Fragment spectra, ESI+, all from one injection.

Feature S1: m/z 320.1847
142.0648 32 C10H8N+
180.0802 7
181.0875 34
184.1080 15
196.1137 13
203.0360 7
212.1057 13
214.1222 100 C14H16NO+
215.1239 17
230.1264 6
232.1253 22
238.1546 9
242.1135 18
256.1666 13 C17H22NO+
284.1631 23 C18H22NO2+
302.1726 35 C18H24NO3+
303.1806 7
320.1845 46 C18H26NO4+ (precursor)
Interpretation: Likely formula C18H25NO4 ([M+H]+, ion C18H26NO4+). Likely class: Indoles and derivatives. (p = 0.93). RT = 3.2 min

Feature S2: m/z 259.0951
143.0828 1
171.0799 2 C12H11O+
177.0507 1
189.0504 3
190.0235 2
199.0746 2 C13H11O2+
201.0509 1
205.0487 18 C11H9O4+
217.0457 3
227.0691 3 C14H11O3+
228.0747 3
229.0500 4
230.0535 2
231.1024 3
243.1050 1
244.0674 2
252.9508 2
259.0950 100 C15H15O4+ (precursor)
Interpretation: Ion formula C15H15O4+; adduct and structure open. (p = 0.95). RT = 4.7 min

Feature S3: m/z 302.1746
168.0785 21 C12H10N+
180.0781 19
181.0854 56 C10H13O3+
182.0930 35
183.0992 25 C10H15O3+
184.1092 18 C13H14N+
196.1117 84 C14H14N+
224.1054 11 C15H14NO+
226.1224 100 C15H16NO+
227.1277 27
236.1430 26 C17H18N+
238.1575 18 C17H20N+
241.0668 10
248.1407 11 C18H18N+
266.1535 78 C18H20NO+
284.1648 35 C18H22NO2+
287.0812 20
302.1761 34 C18H24NO3+ (precursor)
Interpretation: Likely formula C18H23NO3 ([M+H]+, ion C18H24NO3+). (p = 0.92). RT = 4.4 min

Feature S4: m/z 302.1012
230.0813 2
241.0739 1
244.0599 9 C13H10NO4+
257.0694 3
258.0764 4 C14H12NO4+
259.0840 2
271.0484 1
272.0527 6 C14H10NO5+
286.0710 6 C15H12NO5+
287.0777 51
288.0815 7
302.1010 100 C16H16NO5+ (precursor)
Interpretation: Likely formula C16H15NO5 ([M+H]+, ion C16H16NO5+). Likely class: Quinolines and derivatives. (p = 1.00). RT = 4.9 min.
Candidates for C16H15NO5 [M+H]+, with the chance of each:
  Citpressine I, COc1cc(O)c2c(=O)c3ccc(O)c(OC)c3n(C)c2c1 0.32
  grandisine I, COc1cc(O)c2c(=O)c3ccc(OC)c(O)c3n(C)c2c1 0.09
  something else 0.59

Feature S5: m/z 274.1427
172.0765 4
176.0706 7 C10H10NO2+
196.1124 2
202.0868 10
224.1055 20 C15H14NO+
225.1084 3
226.0876 22
241.1077 5
256.1321 100 C16H18NO2+
257.1351 13
274.1436 8 C16H20NO3+ (precursor)
Interpretation: Likely formula C16H19NO3 ([M+H]+, ion C16H20NO3+). Likely class: Quinolines and derivatives. (p = 0.99). RT = 4.4 min.
Candidates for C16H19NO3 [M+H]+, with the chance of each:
  COc1c(C=CC(C)(C)O)c(=O)n(C)c2ccccc12 0.45
  something else 0.55

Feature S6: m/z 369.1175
119.0472 9 C8H7O+
147.0430 15 C9H7O2+
175.0381 33 C10H7O3+
176.0405 3
205.1229 2
207.0643 100 C11H11O4+
208.0665 10
225.0741 3
351.1066 14 C17H19O8+
369.1164 27 C17H21O9+ (precursor)
Interpretation: Ion formula C17H21O9+; adduct and structure open. (p = 1.00). RT = 2.8 min

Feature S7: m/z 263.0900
135.0432 2
147.0427 2
175.0372 15 C10H7O3+
187.0379 10 C11H7O3+
189.0152 2
191.0322 25 C10H7O4+
203.0690 84 C12H11O3+
204.0718 10
215.0697 3
217.0867 2
245.0798 10 C14H13O4+
263.0900 100 C14H15O5+ (precursor)
Interpretation: Likely formula C14H14O5 ([M+H]+, ion C14H15O5+). Likely class: Coumarins and derivatives. (p = 1.00). RT = 2.7 min.
Candidates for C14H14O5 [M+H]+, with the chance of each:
  Khellactone, CC1(C)Oc2ccc3ccc(=O)oc3c2C(O)C1O 0.30
  CC1(C)Oc2c(ccc3ccc(=O)oc23)C(O)C1O 0.13
  CC1(C)Oc2cc3oc(=O)ccc3cc2C(O)C1O 0.06
  CC1(C)Oc2ccc3c(=O)ccoc3c2C(O)C1O 0.05
  something else 0.46

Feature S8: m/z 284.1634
168.0805 3
180.0783 6 C13H10N+
181.0875 18
182.0951 3
183.1033 4
184.1138 5
196.1106 100 C14H14N+
197.1152 14
210.1239 7
211.1319 3
224.0998 3
226.1206 14 C15H16NO+
236.1426 3
238.1561 4
248.1369 3
266.1247 3
266.1540 17 C18H20NO+
284.1618 9 C18H22NO2+ (precursor)
Interpretation: Likely formula C18H21NO2 ([M+H]+, ion C18H22NO2+). (p = 0.86). RT = 4.0 min

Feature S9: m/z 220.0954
118.0681 2
121.0981 2
130.0652 6 C9H8N+
131.0699 5 C6H11O3+
158.0613 3
159.0663 40
160.0746 7 C10H10NO+
162.0520 2
176.0717 6
186.0566 2
187.0606 13
188.0605 2
190.0479 3 C10H8NO3+
201.1610 2
204.0627 2 C11H10NO3+
205.0727 31
206.0748 2
220.0947 100 C12H14NO3+ (precursor)
Interpretation: Ion formula C12H14NO3+; adduct and structure open. (p = 1.00). RT = 3.8 min

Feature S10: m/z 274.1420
172.0745 5 C11H10NO+
176.0696 6 C10H10NO2+
200.0737 3
202.0844 10 C12H12NO2+
209.0822 7
210.0863 5
214.0474 4
224.1066 13 C15H14NO+
226.0837 45 C14H12NO2+
227.0912 6
229.0676 7
241.1140 4
251.0988 3
256.1323 100 C16H18NO2+
257.0654 3
257.1344 18
258.0715 3
274.1412 19 C16H20NO3+ (precursor)
Interpretation: Likely formula C16H19NO3 ([M+H]+, ion C16H20NO3+). Likely class: Quinolines and derivatives. (p = 0.96). RT = 4.5 min.
Candidates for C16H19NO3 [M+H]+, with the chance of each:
  COc1c(C=CC(C)(C)O)c(=O)n(C)c2ccccc12 0.45
  something else 0.55

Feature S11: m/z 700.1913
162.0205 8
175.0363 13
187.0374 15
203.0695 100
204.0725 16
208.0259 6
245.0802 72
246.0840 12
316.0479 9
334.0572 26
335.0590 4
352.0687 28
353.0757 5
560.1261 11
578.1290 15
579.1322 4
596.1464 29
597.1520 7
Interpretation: Not annotated. RT = 3.3 min

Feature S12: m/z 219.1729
80.0595 7
93.0661 6
95.0839 12 C7H11+
105.0328 8 C7H5O+
105.0677 8 C8H9+
107.0853 6 C8H11+
108.0871 6
111.0799 11 C7H11O+
117.0696 6 C9H9+
123.1161 12 C9H15+
135.1153 7 C10H15+
159.1161 21 C12H15+
176.1592 9
177.0103 6
197.0692 6
201.1629 26 C15H21+
209.0412 6
219.1740 100 C15H23O+ (precursor)
Interpretation: Ion formula C15H23O+; adduct and structure open. (p = 0.92). RT = 3.9 min

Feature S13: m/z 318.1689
130.0644 7 C9H8N+
142.0646 12 C10H8N+
146.0593 5 C9H8NO+
149.0590 6 C9H9O2+
154.0656 10
158.0589 100 C10H8NO+
159.0599 5
184.1127 14
186.0566 7
200.1057 6 C13H14NO+
210.0896 7
212.1036 12 C14H14NO+
228.1014 33 C14H14NO2+
230.1195 21
258.1113 5 C15H16NO3+
282.1450 8 C18H20NO2+
300.1565 16 C18H22NO3+
318.1692 24 C18H24NO4+ (precursor)
Interpretation: Ion formula C18H24NO4+; adduct and structure open. (p = 1.00). RT = 3.5 min

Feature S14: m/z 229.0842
131.0482 3 C9H7O+
147.0441 2 C9H7O2+
155.0848 1 C12H11+
159.0427 7 C10H7O2+
173.0573 2 C11H9O2+
175.0374 22 C10H7O3+
176.0412 3
183.0781 1 C13H11O+
187.0382 7 C11H7O3+
187.0715 2
188.0405 1
189.0520 2 C11H9O3+
201.0560 3
201.0877 2 C13H13O2+
211.0720 1
213.0536 1
214.0622 2
229.0843 100 C14H13O3+ (precursor)
Interpretation: Ion formula C14H13O3+; adduct and structure open. (p = 1.00). RT = 4.7 min

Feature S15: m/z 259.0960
131.0487 5 C9H7O+
177.0548 3 C10H9O3+
183.0669 3
189.0546 23 C11H9O3+
190.0656 3
193.0795 4
201.0551 5
202.0276 3
202.0562 3
205.0528 5
217.0452 7
226.0612 4
226.1257 5
229.0476 12 C13H9O4+
234.9560 3
243.0975 3
252.9449 3
259.0951 100 C15H15O4+ (precursor)
Interpretation: Ion formula C15H15O4+; adduct and structure open. (p = 0.93). RT = 3.6 min

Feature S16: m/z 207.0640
91.0530 7 C7H7+
119.0475 27 C8H7O+
132.0228 4
133.0311 2
135.0424 4 C8H7O2+
147.0427 27 C9H7O2+
148.0467 3
149.0186 5
157.0378 6
161.0354 3
162.0310 4
163.0383 2 C9H7O3+
164.0528 3
175.0381 50 C10H7O3+
176.0424 12
179.0670 4
192.0392 8
207.0644 100 C11H11O4+ (precursor)
Interpretation: Ion formula C11H11O4+; adduct and structure open. Likely class: Cinnamic acids and derivatives. (p = 1.00). RT = 2.8 min

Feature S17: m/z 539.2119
85.0281 3
129.0531 4
147.0640 3
175.0377 59 C10H7O3+
176.0414 6
231.1006 100 C14H15O3+
232.1033 14
323.1238 2
341.1392 3
377.1596 3
393.1527 42 C20H25O8+
394.1580 8
Interpretation: Likely formula C26H34O12 ([M+H]+, ion C26H35O12+). (p = 0.96). RT = 2.9 min.
Candidates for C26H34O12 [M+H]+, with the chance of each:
  CC(C)=CCc1c(OC2OC(COC3OC(C)C(O)C(O)C3O)C(O)C(O)C2O)ccc2ccc(=O)oc12 (in silico) 0.18
  something else 0.82

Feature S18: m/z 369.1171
81.0333 2
119.0478 10 C8H7O+
147.0426 13 C9H7O2+
175.0376 28 C10H7O3+
176.0399 4
189.0572 2
207.0638 100 C11H11O4+
208.0683 11
351.1071 14 C17H19O8+
369.1183 18 C17H21O9+ (precursor)
Interpretation: Ion formula C17H21O9+; adduct and structure open. Likely class: Cinnamic acids and derivatives. (p = 1.00). RT = 2.8 min

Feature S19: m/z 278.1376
131.0476 3
159.0440 7 C10H7O2+
163.1113 2
172.1326 2
173.0556 4
175.0391 4 C10H7O3+
183.0752 3
187.0354 3
188.0439 3
189.0536 16 C11H9O3+
201.0568 5
201.1668 3
213.9196 2
214.0662 5
219.1750 16
243.0998 100 C15H15O3+
244.1042 20
245.1025 2
Interpretation: Likely formula C15H16O4 ([M+NH4]+, ion C15H20NO4+). Likely class: Coumarins and derivatives. (p = 0.96). RT = 3.9 min

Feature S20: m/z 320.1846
142.0635 27 C10H8N+
181.0878 79
182.0942 31
184.1111 28 C13H14N+
194.0939 16
196.1093 20
212.1060 45
213.1085 15
214.1212 100 C14H16NO+
230.1141 21 C14H16NO2+
232.1320 25 C14H18NO2+
242.1149 40 C15H16NO2+
256.1716 20
284.1621 29 C18H22NO2+
300.1555 28
302.1759 58
318.1719 22
320.1846 87 C18H26NO4+ (precursor)
Interpretation: Likely formula C18H25NO4 ([M+H]+, ion C18H26NO4+). Likely class: Indoles and derivatives. (p = 0.96). RT = 3.1 min

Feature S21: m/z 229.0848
117.0669 1
131.0472 4 C9H7O+
145.0621 2
147.0426 5 C9H7O2+
159.0418 6 C10H7O2+
173.0574 5 C11H9O2+
175.0378 24 C10H7O3+
176.0410 4
183.0764 2
186.0632 2
187.0383 14 C11H7O3+
187.0702 3
188.0393 2
189.0510 2
201.0518 2 C12H9O3+
213.0536 2 C13H9O3+
214.0600 2
229.0844 100 C14H13O3+ (precursor)
Interpretation: Ion formula C14H13O3+; adduct and structure open. (p = 1.00). RT = 4.7 min

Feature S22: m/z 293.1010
119.0854 6 C9H11+
165.0535 9 C9H9O3+
189.0520 26 C11H9O3+
205.0483 24 C11H9O4+
215.0673 6 C13H11O3+
217.0475 12 C12H9O4+
218.0850 7
219.0281 11 C11H7O5+
219.0615 6
221.0429 29 C11H9O5+
233.0797 100 C13H13O4+
234.0766 11
245.0832 5
251.0736 9
257.0826 9
275.0913 20 C15H15O5+
277.1044 5
293.1002 98 C15H17O6+ (precursor)
Interpretation: Likely formula C15H16O6 ([M+H]+, ion C15H17O6+). Likely class: Coumarins and derivatives. (p = 0.94). RT = 3.3 min.
Candidates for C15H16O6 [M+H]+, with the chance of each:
  Grandmarin, COc1cc2c(c3oc(=O)ccc13)C(O)C(O)C(C)(C)O2 0.32
  something else 0.68

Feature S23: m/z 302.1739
101.0228 5 C4H5O3+
142.0652 4 C10H8N+
170.9952 3
181.0874 15
182.0928 6
196.1089 19 C14H14N+
210.1260 8 C15H16N+
214.1213 100 C14H16NO+
215.1273 3
217.1194 11 C14H17O2+
228.1387 5
242.1147 7 C15H16NO2+
243.1238 5
270.0788 4
279.0804 13
284.1635 29 C18H22NO2+
285.1678 5
302.1742 72 C18H24NO3+ (precursor)
Interpretation: Likely formula C18H23NO3 ([M+H]+, ion C18H24NO3+). Likely class: Indoles and derivatives. (p = 0.88). RT = 3.8 min

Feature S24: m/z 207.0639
91.0529 2 C7H7+
119.0485 7 C8H7O+
131.0426 1
133.0321 1
147.0431 14 C9H7O2+
148.0464 2
149.0245 1
157.0416 2
164.0449 1
174.9318 1
175.0376 41 C10H7O3+
176.0410 2
177.0575 1
179.0683 5 C10H11O3+
184.9659 1
191.0634 1
194.0846 1
207.0636 100 C11H11O4+ (precursor)
Interpretation: Ion formula C11H11O4+; adduct and structure open. Likely class: Cinnamic acids and derivatives. (p = 1.00). RT = 2.8 min

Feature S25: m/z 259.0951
131.0481 3 C9H7O+
159.0449 2
171.0779 3 C12H11O+
189.0538 3 C11H9O3+
203.0293 2
205.0496 19 C11H9O4+
217.0483 5 C12H9O4+
217.0883 4
219.0690 3
227.0700 11 C14H11O3+
228.0732 3
229.0484 9 C13H9O4+
230.0484 2
231.0696 2
235.9132 2
243.0959 3
244.0691 4
259.0949 100 C15H15O4+ (precursor)
Interpretation: Ion formula C15H15O4+; adduct and structure open. (p = 0.90). RT = 4.7 min

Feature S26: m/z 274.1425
144.0795 3
196.1101 2
202.0819 4
213.0454 2
224.1051 7 C15H14NO+
225.1128 3
226.0847 21 C14H12NO2+
229.0715 3
229.9992 2
230.0715 2
241.1112 2
256.1321 100 C16H18NO2+
257.0705 2
257.1331 12
272.0902 5
274.1415 26 C16H20NO3+ (precursor)
Interpretation: Likely formula C16H19NO3 ([M+H]+, ion C16H20NO3+). Likely class: Quinolines and derivatives. (p = 0.96). RT = 4.4 min.
Candidates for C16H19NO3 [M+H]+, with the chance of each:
  COc1c(C=CC(C)(C)O)c(=O)n(C)c2ccccc12 0.45
  something else 0.55

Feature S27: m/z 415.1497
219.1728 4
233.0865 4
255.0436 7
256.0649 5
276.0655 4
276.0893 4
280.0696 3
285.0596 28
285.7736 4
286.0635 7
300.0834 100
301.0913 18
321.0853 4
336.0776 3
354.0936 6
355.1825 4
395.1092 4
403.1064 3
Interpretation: Unassigned. RT = 2.8 min

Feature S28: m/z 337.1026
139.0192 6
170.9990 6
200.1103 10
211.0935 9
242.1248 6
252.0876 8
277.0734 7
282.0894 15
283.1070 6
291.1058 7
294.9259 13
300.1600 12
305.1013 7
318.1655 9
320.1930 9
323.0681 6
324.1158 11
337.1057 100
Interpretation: Unassigned. RT = 3.4 min

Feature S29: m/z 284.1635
168.0815 28
180.0792 25 C13H10N+
181.0871 100
182.0939 27 C13H12N+
183.0994 14
184.1106 37 C13H14N+
194.0946 16 C14H12N+
196.1112 49 C14H14N+
220.1116 14 C16H14N+
226.1198 43 C15H16NO+
236.1433 19 C17H18N+
238.1612 31
251.1328 20
266.1518 47 C18H20NO+
273.0671 16
273.0930 15
282.0930 18
284.1647 17 C18H22NO2+ (precursor)
Interpretation: Ion formula C18H22NO2+; adduct and structure open. (p = 1.00). RT = 4.4 min

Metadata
Sample origin: Citrus sinensis
Acquired on: maXis 4G
Study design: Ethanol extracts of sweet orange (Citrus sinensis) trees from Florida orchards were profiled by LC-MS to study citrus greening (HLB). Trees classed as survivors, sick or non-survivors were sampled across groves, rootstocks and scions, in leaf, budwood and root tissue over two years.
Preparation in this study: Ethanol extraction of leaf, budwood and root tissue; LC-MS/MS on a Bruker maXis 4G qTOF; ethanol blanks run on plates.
Setting: orchard grove
Strain: Valencia scion
Material: Budwood
Extract: ethanol
Disease rating: 3
Genotype: rootstock Swingle
Project: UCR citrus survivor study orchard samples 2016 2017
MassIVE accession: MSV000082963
